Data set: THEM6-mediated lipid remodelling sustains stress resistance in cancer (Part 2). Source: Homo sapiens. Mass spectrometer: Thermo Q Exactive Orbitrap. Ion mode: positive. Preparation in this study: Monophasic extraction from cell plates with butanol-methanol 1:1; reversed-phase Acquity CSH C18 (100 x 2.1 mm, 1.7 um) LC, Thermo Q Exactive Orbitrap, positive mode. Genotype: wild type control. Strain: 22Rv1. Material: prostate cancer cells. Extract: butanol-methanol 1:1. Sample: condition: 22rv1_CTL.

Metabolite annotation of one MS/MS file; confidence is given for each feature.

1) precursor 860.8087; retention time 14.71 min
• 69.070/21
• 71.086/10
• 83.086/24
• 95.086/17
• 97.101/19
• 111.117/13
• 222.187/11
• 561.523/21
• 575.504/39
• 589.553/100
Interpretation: Fragment formulas: 589.553 C39H73O3+, 575.504 C37H67O4+, 83.086 C6H11+. Likely formula C55H102O5 ([M+NH4]+, ion C55H106NO5+). Likely class: Glycerolipids.

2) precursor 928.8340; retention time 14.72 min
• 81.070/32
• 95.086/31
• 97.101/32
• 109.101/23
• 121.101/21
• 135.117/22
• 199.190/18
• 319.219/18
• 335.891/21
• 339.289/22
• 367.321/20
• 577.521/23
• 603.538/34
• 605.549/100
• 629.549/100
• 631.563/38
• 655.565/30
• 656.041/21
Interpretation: Fragments: 629.549 C41H73O4+, 605.549 C39H73O4+, 603.538 C39H71O4+, 97.101 C7H13+. Lipid: TG 56:4 (C59H106O6, [M+NH4]+). Only the total of carbons and double bonds is known.

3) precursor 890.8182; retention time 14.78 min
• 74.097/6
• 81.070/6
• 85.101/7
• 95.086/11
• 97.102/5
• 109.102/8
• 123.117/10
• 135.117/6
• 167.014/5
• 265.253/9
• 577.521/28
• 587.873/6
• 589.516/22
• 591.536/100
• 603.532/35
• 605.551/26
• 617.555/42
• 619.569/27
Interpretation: Assigned ions: 619.569 C40H75O4+, 591.536 C38H71O4+, 577.521 C37H69O4+. Lipid: TG 53:2 (C56H104O6, [M+NH4]+).

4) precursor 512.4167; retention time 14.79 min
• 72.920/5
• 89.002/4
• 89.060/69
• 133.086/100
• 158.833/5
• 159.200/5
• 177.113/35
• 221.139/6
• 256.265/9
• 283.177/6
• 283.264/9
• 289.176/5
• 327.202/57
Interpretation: Fragment formulas: 327.202 C14H31O8+, 177.113 C8H17O4+, 133.086 C6H13O3+, 89.060 C4H9O2+. Likely formula C26H54O8 ([M+NH4]+, ion C26H58NO8+). Likely class: Organooxygen compounds.
Possible structures for C26H54O8 [M+NH4]+ (probability): Dodecylheptaglycol, CCCCCCCCCCCCOCCOCCOCCOCCOCCOCCOCCO, p=30%; CCCCCCCCCCC(C)OCCOCCOCCOCCOCCOCCOCCO (in silico), p=5%; not listed, p=65%

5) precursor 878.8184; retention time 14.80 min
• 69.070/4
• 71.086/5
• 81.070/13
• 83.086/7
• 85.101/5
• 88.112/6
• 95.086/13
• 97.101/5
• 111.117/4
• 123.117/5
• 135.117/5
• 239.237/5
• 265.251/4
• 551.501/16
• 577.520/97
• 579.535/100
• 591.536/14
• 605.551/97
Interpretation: Fragment formulas: 605.551 C39H73O4+, 591.536 C38H71O4+, 579.535 C37H71O4+, 577.520 C37H69O4+, 95.086 C7H11+, 81.070 C6H9+. [M+NH4]+ of TG 52:1, C55H104O6 (rule-based lipid annotation).

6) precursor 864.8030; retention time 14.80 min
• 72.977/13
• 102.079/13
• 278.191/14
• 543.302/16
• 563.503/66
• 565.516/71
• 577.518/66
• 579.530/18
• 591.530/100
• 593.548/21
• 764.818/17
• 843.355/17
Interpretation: Fragment formulas: 577.518 C37H69O4+, 563.503 C36H67O4+. [M+NH4]+ of TG 51:1, C54H102O6 (rule-based lipid annotation). Only the total of carbons and double bonds is known.

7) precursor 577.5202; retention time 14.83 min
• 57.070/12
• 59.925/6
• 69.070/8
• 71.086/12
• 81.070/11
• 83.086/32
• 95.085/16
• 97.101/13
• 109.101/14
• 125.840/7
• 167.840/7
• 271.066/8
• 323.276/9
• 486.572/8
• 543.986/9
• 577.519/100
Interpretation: Peaks explained: 109.101 C8H13+, 97.101 C7H13+, 95.085 C7H11+, 83.086 C6H11+, 71.086 C5H11+, 57.070 C4H9+. Composition C37H69O4+; not identified further.

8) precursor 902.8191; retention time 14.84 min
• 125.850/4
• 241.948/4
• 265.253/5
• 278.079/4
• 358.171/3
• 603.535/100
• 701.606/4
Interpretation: Main product ions: 701.606 C45H81O5+, 603.535 C39H71O4+, 265.253 C18H33O+. Level 3: TG 54:3 | C57H104O6 | [M+NH4]+.

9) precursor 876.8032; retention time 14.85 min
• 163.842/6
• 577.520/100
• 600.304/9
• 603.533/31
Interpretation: Peaks explained: 603.533 C39H71O4+, 577.520 C37H69O4+. Tentative composition C55H106NO6+.

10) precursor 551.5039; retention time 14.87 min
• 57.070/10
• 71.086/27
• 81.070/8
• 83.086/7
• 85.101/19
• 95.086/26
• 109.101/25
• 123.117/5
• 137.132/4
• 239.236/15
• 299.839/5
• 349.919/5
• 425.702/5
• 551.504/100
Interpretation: Peaks explained: 109.101 C8H13+, 95.086 C7H11+, 85.101 C6H13+, 71.086 C5H11+. Composition C35H67O4+; not identified further. Likely class: Glycerolipids.

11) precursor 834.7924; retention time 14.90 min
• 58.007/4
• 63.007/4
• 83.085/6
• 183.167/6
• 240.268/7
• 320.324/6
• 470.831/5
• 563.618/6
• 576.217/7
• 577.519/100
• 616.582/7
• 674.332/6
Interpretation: Peaks explained: 577.519 C37H69O4+, 240.268 C16H34N+. Tentative composition C53H104NO5+.

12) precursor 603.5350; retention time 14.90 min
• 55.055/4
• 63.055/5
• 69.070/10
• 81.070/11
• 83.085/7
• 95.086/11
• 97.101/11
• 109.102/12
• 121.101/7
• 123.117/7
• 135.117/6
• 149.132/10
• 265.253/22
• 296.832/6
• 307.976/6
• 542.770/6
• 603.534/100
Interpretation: Fragment formulas: 265.253 C18H33O+, 149.132 C11H17+, 109.102 C8H13+, 97.101 C7H13+, 95.086 C7H11+, 81.070 C6H9+. Composition C39H71O4+; not identified further. Likely class: Glycerolipids.

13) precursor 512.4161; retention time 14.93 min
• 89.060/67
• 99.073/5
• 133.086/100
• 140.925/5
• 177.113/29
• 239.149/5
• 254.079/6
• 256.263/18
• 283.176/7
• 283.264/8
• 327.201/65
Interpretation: Assigned ions: 327.201 C14H31O8+, 177.113 C8H17O4+, 133.086 C6H13O3+, 89.060 C4H9O2+. Likely formula C26H54O8 ([M+NH4]+, ion C26H58NO8+).
Possible structures for C26H54O8 [M+NH4]+ (probability): Dodecylheptaglycol, CCCCCCCCCCCCOCCOCCOCCOCCOCCOCCOCCO, p=30%; CCCCCCCCCCC(C)OCCOCCOCCOCCOCCOCCOCCO (in silico), p=5%; not listed, p=65%

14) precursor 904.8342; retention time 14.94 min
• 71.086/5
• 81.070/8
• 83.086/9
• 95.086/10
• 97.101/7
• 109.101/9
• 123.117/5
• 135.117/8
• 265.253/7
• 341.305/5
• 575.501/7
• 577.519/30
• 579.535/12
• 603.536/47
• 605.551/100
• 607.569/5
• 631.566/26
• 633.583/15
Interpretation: Peaks explained: 605.551 C39H73O4+, 603.536 C39H71O4+. triacylglycerol; TG 54:2; C57H106O6; [M+NH4]+. Only the total of carbons and double bonds is known.

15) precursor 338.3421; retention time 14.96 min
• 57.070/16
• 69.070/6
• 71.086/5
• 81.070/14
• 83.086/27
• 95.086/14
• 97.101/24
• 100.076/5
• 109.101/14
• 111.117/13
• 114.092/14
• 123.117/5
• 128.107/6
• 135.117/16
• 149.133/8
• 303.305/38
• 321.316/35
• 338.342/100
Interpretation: Fragments: 321.316 C22H41O+, 303.305 C22H39+. Likely formula C22H43NO ([M+H]+, ion C22H44NO+). Likely class: Fatty Acyls.

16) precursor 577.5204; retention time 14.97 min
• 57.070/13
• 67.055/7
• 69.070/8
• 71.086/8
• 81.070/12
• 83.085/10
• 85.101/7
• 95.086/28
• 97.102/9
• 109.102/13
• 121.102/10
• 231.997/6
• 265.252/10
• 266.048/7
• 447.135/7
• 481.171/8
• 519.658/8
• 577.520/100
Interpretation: Fragment formulas: 265.252 C18H33O+, 109.102 C8H13+, 95.086 C7H11+, 83.085 C6H11+, 81.070 C6H9+, 57.070 C4H9+. Composition C37H69O4+; not identified further.

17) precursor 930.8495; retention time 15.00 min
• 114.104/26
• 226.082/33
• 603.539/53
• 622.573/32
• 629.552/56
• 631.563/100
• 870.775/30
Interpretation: [M+NH4]+ of TG 56:3, C59H108O6 (rule-based lipid annotation).

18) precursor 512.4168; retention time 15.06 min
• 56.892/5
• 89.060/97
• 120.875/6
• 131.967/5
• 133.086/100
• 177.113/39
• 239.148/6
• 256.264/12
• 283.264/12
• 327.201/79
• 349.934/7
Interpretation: Peaks explained: 327.201 C14H31O8+, 256.264 C16H34NO+, 239.148 C10H23O6+, 177.113 C8H17O4+, 133.086 C6H13O3+, 89.060 C4H9O2+. Likely formula C26H54O8 ([M+NH4]+, ion C26H58NO8+). Likely class: Organooxygen compounds.
Possible structures for C26H54O8 [M+NH4]+ (probability): Dodecylheptaglycol, CCCCCCCCCCCCOCCOCCOCCOCCOCCOCCOCCO, p=30%; CCCCCCCCCCC(C)OCCOCCOCCOCCOCCOCCOCCO (in silico), p=5%; not listed, p=65%

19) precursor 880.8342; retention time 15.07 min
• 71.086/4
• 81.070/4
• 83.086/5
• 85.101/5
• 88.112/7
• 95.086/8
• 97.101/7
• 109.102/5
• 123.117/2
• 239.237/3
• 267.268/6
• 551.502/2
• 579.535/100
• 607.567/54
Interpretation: Level 3: TG 52:0 | C55H106O6 | [M+NH4]+.

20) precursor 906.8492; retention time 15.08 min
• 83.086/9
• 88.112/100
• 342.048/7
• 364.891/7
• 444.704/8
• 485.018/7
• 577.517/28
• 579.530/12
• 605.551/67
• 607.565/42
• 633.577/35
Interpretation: Fragment formulas: 607.565 C39H75O4+, 605.551 C39H73O4+, 577.517 C37H69O4+, 83.086 C6H11+. Composition C57H112NO6+; not identified further. Likely class: Glycerolipids.

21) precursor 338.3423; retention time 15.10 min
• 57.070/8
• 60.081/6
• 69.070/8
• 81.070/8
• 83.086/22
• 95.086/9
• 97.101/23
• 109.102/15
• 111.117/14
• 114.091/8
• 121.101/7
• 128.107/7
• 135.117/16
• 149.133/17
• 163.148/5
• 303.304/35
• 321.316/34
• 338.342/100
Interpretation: Fragments: 321.316 C22H41O+, 303.304 C22H39+, 97.101 C7H13+. Likely formula C22H43NO ([M+H]+, ion C22H44NO+). Likely class: Fatty Acyls.

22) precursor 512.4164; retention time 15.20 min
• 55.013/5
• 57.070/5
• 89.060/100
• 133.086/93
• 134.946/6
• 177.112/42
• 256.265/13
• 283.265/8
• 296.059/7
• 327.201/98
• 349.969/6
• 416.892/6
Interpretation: Assigned ions: 327.201 C14H31O8+, 256.265 C16H34NO+, 177.112 C8H17O4+, 133.086 C6H13O3+, 89.060 C4H9O2+, 57.070 C4H9+. Likely formula C26H54O8 ([M+NH4]+, ion C26H58NO8+). Likely class: Organooxygen compounds.
Possible structures for C26H54O8 [M+NH4]+ (probability): Dodecylheptaglycol, CCCCCCCCCCCCOCCOCCOCCOCCOCCOCCOCCO, p=30%; CCCCCCCCCCC(C)OCCOCCOCCOCCOCCOCCOCCO (in silico), p=5%; not listed, p=65%

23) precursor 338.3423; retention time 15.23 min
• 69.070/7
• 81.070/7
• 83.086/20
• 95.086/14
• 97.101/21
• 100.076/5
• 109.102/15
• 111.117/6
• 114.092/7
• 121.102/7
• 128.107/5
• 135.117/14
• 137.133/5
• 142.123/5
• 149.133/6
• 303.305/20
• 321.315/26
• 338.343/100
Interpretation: Main product ions: 321.315 C22H41O+, 97.101 C7H13+. Likely formula C22H43NO ([M+H]+, ion C22H44NO+).

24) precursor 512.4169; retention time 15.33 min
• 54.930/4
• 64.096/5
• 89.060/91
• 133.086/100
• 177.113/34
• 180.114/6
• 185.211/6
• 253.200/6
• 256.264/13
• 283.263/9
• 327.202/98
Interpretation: Peaks explained: 327.202 C14H31O8+, 133.086 C6H13O3+, 89.060 C4H9O2+. Likely formula C26H54O8 ([M+NH4]+, ion C26H58NO8+). Likely class: Organooxygen compounds.
Possible structures for C26H54O8 [M+NH4]+ (probability): Dodecylheptaglycol, CCCCCCCCCCCCOCCOCCOCCOCCOCCOCCOCCO, p=30%; CCCCCCCCCCC(C)OCCOCCOCCOCCOCCOCCOCCO (in silico), p=5%; not listed, p=65%

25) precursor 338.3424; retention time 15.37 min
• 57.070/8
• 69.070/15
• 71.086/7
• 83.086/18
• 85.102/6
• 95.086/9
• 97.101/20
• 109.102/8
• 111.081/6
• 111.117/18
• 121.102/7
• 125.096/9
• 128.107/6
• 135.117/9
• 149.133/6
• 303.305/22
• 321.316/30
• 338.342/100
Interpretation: Fragment formulas: 321.316 C22H41O+, 303.305 C22H39+, 97.101 C7H13+. Likely formula C22H43NO ([M+H]+, ion C22H44NO+).

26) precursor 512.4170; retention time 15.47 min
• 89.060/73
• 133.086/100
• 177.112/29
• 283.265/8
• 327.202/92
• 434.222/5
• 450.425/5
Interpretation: Fragment formulas: 327.202 C14H31O8+, 133.086 C6H13O3+, 89.060 C4H9O2+. Likely formula C26H54O8 ([M+NH4]+, ion C26H58NO8+). Likely class: Organooxygen compounds.
Possible structures for C26H54O8 [M+NH4]+ (probability): Dodecylheptaglycol, CCCCCCCCCCCCOCCOCCOCCOCCOCCOCCOCCO, p=30%; CCCCCCCCCCC(C)OCCOCCOCCOCCOCCOCCOCCO (in silico), p=5%; not listed, p=65%

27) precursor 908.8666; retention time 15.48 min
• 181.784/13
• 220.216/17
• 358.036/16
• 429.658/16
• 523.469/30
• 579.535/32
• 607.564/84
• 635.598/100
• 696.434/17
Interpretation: Main product ions: 635.598 C41H79O4+, 607.564 C39H75O4+. [M+NH4]+ of TG 54:0, C57H110O6 (rule-based lipid annotation).

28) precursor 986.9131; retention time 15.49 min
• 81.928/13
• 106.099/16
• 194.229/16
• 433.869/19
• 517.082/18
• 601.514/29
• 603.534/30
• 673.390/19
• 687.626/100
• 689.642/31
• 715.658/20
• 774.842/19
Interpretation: Main product ions: 774.842 C53H108NO+, 715.658 C47H87O4+, 689.642 C45H85O4+, 603.534 C39H71O4+. Lipid: TG 60:3 (C63H116O6, [M+NH4]+).

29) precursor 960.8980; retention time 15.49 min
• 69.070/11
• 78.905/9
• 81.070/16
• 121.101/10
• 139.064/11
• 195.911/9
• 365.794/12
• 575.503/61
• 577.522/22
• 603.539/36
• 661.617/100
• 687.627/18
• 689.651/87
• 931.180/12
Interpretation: Fragments: 661.617 C43H81O4+, 577.522 C37H69O4+, 575.503 C37H67O4+. Level 3: TG 58:2 | C61H114O6 | [M+NH4]+.
